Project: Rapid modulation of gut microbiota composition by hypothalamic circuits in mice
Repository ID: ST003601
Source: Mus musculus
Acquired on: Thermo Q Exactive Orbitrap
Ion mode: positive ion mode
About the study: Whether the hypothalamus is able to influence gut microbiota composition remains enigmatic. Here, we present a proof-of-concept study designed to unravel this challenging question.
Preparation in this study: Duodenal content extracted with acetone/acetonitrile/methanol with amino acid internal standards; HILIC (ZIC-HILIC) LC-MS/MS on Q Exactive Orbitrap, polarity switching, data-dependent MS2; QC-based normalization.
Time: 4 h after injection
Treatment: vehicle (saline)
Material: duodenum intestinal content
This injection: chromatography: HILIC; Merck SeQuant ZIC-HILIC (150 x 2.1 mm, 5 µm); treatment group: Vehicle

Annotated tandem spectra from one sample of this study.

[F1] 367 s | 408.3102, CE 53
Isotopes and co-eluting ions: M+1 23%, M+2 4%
strong (>30%): 91.0544 [C7H7+] 105.0703 [C8H9+] 355.2627 [C24H35O2+] 373.2745 [C24H37O3+]
medium (5-30%): 55.0546 [C4H7+] 67.0544 [C5H7+] 79.0543 [C6H7+] 81.0699 [C6H9+] 92.0022 93.0700 [C7H9+] 95.0853 [C7H11+] 107.0853 [C8H11+] 109.1009 [C8H13+] 117.0697 [C9H9+] 119.0856 [C9H11+] 121.1015 [C9H13+] 129.0699 [C10H9+] 131.0857 [C10H11+] 133.1020 [C10H13+] 142.0785 143.0861 [C11H11+] 145.1015 [C11H13+] 155.0853 [C12H11+] 157.1017 [C12H13+] 159.1172 [C12H15+] 185.1323 [C14H17+] 213.1647 [C16H21+] 408.3105 [C24H42NO4+ precursor]
-> Ion formula C24H42NO4+; adduct and structure open. Confidence 1.00.

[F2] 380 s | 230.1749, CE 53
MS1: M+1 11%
strong (>30%): 86.0965 [C5H12N+] 126.1279 [C8H16N+] 172.1333 [C9H18NO2+]
medium (5-30%): 58.0654 [C3H8N+] 70.0653 [C4H8N+]
weak (<5%): 69.0701 [C5H9+] 84.0808 [C5H10N+]
-> C12H24NO3+; most likely C12H23NO3 as [M+H]+. No structure assigned. Likely class: Carboxylic acids and derivatives. Confidence 0.93.
Structure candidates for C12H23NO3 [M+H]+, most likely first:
4-methyl-2-[(2-methyl-4-oxopentan-2-yl)amino]pentanoic acid, CC(=O)CC(C)(C)NC(CC(C)C)C(=O)O (0.08)
CCC(C)C(NC(C)(C)CC(C)=O)C(=O)O (in silico) (0.05)
none of these (0.87)

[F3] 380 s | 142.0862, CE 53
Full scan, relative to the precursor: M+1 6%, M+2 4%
strong (>30%): 68.0497 [C4H6N+] 96.0810 [C6H10N+] 142.0865 [C7H12NO2+ precursor]
medium (5-30%): 70.0652 [C4H8N+] 86.0603 [C4H8NO+] 91.9990 92.0040 100.0758 [C5H10NO+] 101.0792
weak (<5%): 56.0498 [C3H6N+] 61.0400 84.0809 [C5H10N+]
-> Ion formula C7H12NO2+; adduct and structure open. Confidence 1.00.

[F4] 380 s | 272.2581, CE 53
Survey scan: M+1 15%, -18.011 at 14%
strong (>30%): 254.2485 [C16H32NO+]
medium (5-30%): 53.0027 55.0545 [C4H7+] 56.0498 [C3H6N+] 57.0702 [C4H9+] 60.0451 62.0048 67.0545 [C5H7+] 69.0701 [C5H9+] 81.0699 [C6H9+] 82.0652 [C5H8N+] 83.0853 [C6H11+] 92.0027 95.0855 [C7H11+] 159.1083 224.2371 [C15H30N+]
-> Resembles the [M+H]+ spectrum of 1-(hydroxyamino)pentadecan-2-ol (CCCCCCCCCCCCCC(O)CNO, m/z 260.2584); the precursor differs by +C. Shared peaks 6, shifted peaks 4. Ion C16H34NO2+, neutral C16H33NO2. Treat the relationship as a lead only.

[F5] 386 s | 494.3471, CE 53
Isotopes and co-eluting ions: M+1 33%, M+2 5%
strong (>30%): 85.0285 [C4H5O2+] 123.0442 [C7H7O2+] 494.3479 [C28H48NO6+ precursor]
medium (5-30%): 54.9273 57.0338 [C3H5O+] 60.0811 [C3H10N+] 67.0545 [C5H7+] 84.0808 [C5H10N+] 95.0492 [C6H7O+]
-> [M+H]+ of CAR 21:4;O2, C28H47NO6 (rule-based lipid annotation).

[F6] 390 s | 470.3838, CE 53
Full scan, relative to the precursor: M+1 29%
strong (>30%): 85.0285 [C4H5O2+] 470.3841 [C27H52NO5+ precursor]
medium (5-30%): 55.0546 [C4H7+] 57.0339 [C3H5O+] 60.0812 [C3H10N+] 67.0544 [C5H7+]
weak (<5%): 58.0655 [C3H8N+] 92.0037
-> [M+H]+ of CAR 20:1;O, C27H51NO5 (rule-based lipid annotation).

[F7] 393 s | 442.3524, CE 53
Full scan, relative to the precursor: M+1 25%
strong (>30%): 85.0285 [C4H5O2+]
medium (5-30%): 57.0339 [C3H5O+] 60.0811 [C3H10N+]
weak (<5%): 55.0546 [C4H7+]
-> Fragments are those of a acylcarnitine. Mass fits CAR 18:1;O, C25H47NO5, as [M+H]+.

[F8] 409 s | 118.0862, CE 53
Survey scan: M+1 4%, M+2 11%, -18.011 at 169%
strong (>30%): 72.0810 [C4H10N+] 73.0285 [C3H5O2+]
medium (5-30%): 55.0545 [C4H7+] 118.0863 [C5H12NO2+ precursor]
weak (<5%): 80.9214
-> Ion formula C5H12NO2+; adduct and structure open. Likely class: Carboxylic acids and derivatives. Confidence 1.00.
